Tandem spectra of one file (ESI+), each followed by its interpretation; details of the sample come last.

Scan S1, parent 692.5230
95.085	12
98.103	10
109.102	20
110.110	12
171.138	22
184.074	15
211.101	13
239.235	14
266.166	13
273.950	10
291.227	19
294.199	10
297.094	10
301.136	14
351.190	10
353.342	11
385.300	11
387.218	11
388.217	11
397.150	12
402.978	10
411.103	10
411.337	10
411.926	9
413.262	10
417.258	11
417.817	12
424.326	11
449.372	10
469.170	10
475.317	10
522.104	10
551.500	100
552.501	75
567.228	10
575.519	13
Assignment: Fragment formulas: 551.500 C35H67O4+, 171.138 C10H19O2+. Composition C37H75NO8P+; not identified further. Class: Glycerophospholipids. Estimated probability 1.00. Retention 7.4 min.

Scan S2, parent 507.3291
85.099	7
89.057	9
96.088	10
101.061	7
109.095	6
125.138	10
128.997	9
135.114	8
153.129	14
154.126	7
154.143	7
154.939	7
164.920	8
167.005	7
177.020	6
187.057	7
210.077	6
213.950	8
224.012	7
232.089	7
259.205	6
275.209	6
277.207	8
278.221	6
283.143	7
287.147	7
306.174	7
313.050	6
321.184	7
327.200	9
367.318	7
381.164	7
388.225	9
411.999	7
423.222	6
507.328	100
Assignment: No confident match or formula. Retention 7.6 min.

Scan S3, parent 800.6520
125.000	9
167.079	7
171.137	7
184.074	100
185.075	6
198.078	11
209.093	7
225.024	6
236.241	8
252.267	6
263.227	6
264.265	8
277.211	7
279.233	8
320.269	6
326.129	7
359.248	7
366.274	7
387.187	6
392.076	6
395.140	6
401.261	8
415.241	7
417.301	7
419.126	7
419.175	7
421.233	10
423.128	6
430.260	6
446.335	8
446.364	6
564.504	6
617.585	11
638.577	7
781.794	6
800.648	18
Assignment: Main product ions: 617.585 C41H77O3+, 421.233 C20H38O7P+, 279.233 C18H31O2+, 184.074 C5H15NO4P+, 171.137 C10H19O2+, 125.000 C2H6O4P+. ether phosphatidylcholine; PC O-38:2; C46H90NO7P; [M+H]+. Retention 8.9 min.

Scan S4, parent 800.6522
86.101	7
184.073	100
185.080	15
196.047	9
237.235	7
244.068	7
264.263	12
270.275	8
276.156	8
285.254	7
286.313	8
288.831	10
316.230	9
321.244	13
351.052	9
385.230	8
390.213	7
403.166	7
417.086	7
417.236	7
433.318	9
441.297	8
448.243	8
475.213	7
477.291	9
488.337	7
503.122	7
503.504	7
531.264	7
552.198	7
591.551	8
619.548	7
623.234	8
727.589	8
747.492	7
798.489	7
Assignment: Peaks explained: 448.243 C21H39NO7P+, 185.080 C9H13O4+, 184.073 C5H15NO4P+. ether phosphatidylcholine; PC O-38:2; C46H90NO7P; [M+H]+. Retention 9.1 min.

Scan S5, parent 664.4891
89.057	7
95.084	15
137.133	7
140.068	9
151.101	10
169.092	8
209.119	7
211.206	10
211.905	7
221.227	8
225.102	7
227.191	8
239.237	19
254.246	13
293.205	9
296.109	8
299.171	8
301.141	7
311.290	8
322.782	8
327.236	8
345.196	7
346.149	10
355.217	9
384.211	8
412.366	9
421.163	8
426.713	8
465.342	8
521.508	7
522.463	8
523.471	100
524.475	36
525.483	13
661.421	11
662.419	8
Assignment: Assigned ions: 525.483 C33H65O4+, 523.471 C33H63O4+, 522.463 C29H65NO4P+, 254.246 C16H32NO+, 239.237 C16H31O+, 211.206 C14H27O+. Fragments are those of a phosphatidylethanolamine. Mass fits PE 30:0, C35H70NO8P, as [M+H]+. Retention 9.4 min.

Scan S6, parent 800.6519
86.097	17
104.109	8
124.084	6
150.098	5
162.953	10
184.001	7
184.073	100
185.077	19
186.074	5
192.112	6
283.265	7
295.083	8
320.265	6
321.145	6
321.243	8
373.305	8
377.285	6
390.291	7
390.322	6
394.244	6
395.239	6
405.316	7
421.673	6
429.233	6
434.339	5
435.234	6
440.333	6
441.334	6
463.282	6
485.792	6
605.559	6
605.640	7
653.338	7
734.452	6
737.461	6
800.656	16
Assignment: Fragments: 405.316 C29H41O+, 321.243 C20H33O3+, 283.265 C18H35O2+, 184.073 C5H15NO4P+, 184.001 C3H7NO6P+, 86.097 C5H12N+. ether phosphatidylcholine; PC O-38:2; C46H90NO7P; [M+H]+. Retention 9.5 min.

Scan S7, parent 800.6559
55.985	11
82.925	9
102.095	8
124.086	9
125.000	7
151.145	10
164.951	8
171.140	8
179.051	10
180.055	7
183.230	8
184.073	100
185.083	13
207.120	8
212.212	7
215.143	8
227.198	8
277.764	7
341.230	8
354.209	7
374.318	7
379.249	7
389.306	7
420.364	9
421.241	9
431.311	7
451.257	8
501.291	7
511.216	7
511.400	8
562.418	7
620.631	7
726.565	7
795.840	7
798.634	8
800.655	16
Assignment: Fragment formulas: 420.364 C30H46N+, 215.143 C15H19O+, 184.073 C5H15NO4P+. [M+H]+ of PC O-38:2, C46H90NO7P (rule-based lipid annotation). Retention 9.9 min.

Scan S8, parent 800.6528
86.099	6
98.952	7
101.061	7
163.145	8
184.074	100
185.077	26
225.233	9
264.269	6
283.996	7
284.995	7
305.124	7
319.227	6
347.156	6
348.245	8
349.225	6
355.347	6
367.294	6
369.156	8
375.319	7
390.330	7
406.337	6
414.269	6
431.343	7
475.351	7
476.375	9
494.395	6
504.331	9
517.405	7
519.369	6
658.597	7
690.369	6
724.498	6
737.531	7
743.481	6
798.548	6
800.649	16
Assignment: Peaks explained: 517.405 C29H58O5P+, 475.351 C26H52O5P+, 367.294 C19H44O4P+, 319.227 C20H31O3+, 264.269 C18H34N+, 101.061 C5H9O2+. Lipid: PC O-38:2 (C46H90NO7P, [M+H]+). Only the total of carbons and double bonds is known. Retention 10.1 min.

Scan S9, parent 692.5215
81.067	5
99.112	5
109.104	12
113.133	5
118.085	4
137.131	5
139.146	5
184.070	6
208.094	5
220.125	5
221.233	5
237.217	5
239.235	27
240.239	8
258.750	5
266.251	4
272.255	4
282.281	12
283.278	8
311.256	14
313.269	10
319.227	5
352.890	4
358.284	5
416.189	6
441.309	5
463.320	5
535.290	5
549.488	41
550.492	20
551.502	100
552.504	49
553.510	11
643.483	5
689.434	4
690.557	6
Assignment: Fragment formulas: 551.502 C35H67O4+, 549.488 C35H65O4+, 319.227 C20H31O3+, 311.256 C19H35O3+, 239.235 C16H31O+, 113.133 C8H17+. Composition C37H75NO8P+; not identified further. Estimated probability 1.00. Retention 10.4 min.

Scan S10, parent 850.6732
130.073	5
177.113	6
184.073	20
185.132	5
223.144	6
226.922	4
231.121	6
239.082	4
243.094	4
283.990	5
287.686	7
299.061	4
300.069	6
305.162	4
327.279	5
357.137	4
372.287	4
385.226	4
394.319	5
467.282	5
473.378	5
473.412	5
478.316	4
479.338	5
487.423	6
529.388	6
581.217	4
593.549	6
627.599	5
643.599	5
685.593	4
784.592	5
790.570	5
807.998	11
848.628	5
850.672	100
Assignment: Fragment formulas: 223.144 C10H24O3P+, 184.073 C5H15NO4P+. Lipid: PC O-42:5 (C50H92NO7P, [M+H]+). Sum composition; the individual chains are not resolved. Retention 10.5 min.

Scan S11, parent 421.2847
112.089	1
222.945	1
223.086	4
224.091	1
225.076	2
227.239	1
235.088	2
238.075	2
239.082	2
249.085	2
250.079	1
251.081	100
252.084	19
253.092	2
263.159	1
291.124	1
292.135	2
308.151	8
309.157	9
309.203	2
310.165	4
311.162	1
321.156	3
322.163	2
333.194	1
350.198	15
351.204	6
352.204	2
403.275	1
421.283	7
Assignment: Peaks explained: 309.157 C19H21N2O2+, 251.081 C15H11N2O2+, 223.086 C14H11N2O+. C27H37N2O2+; most likely C27H36N2O2 as [M+H]+. No structure assigned. Class: Anthracenes. Estimated probability 0.98. Retention 10.6 min.
Chance of each structure for C27H36N2O2 [M+H]+: 1-(2-ethylhexylamino)-4-(pentylamino)anthracene-9,10-dione, CCCCCNc1ccc(NCC(CC)CCCC)c2c1C(=O)c1ccccc1C2=O: 0.10; CCCCCCCCNc1ccc(NCCCCC)c2c1C(=O)c1ccccc1C2=O (in silico): 0.09; CCCCC(CC)CNc1ccc(NCCC(C)C)c2c1C(=O)c1ccccc1C2=O: 0.09; none of these: 0.72

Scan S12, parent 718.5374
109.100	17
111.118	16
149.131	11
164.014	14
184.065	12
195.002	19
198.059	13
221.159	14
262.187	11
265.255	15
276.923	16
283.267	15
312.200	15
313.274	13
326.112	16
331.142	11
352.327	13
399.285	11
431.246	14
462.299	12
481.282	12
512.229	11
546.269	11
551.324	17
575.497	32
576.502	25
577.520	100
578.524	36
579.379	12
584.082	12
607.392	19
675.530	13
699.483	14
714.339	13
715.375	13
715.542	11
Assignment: Fragment formulas: 675.530 C38H76O7P+, 577.520 C37H69O4+, 462.299 C23H45NO6P+, 313.274 C19H37O3+, 111.118 C8H15+, 109.100 C8H13+. Fragments are those of a phosphatidylethanolamine. Mass fits PE 34:1, C39H76NO8P, as [M+H]+. Retention 11.6 min.

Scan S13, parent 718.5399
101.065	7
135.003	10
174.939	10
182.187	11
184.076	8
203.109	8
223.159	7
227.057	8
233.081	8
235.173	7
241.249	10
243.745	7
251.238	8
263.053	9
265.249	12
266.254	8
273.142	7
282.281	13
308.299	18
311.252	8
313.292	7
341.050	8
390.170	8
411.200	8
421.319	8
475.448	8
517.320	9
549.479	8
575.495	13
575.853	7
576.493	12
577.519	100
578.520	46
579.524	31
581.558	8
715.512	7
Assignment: Main product ions: 577.519 C37H69O4+, 233.081 C13H13O4+. Composition C39H77NO8P+; not identified further. Class: Glycerophospholipids. Estimated probability 1.00. Retention 12.9 min.

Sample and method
Species: Pseudomonas aeruginosa
Acquired on: maXis
This injection: treatment: no bicarbonate (control); strain: PACF09
Data set: Bicarbonate and Pseudomonas 3D
Tags: 3D Microbial culture
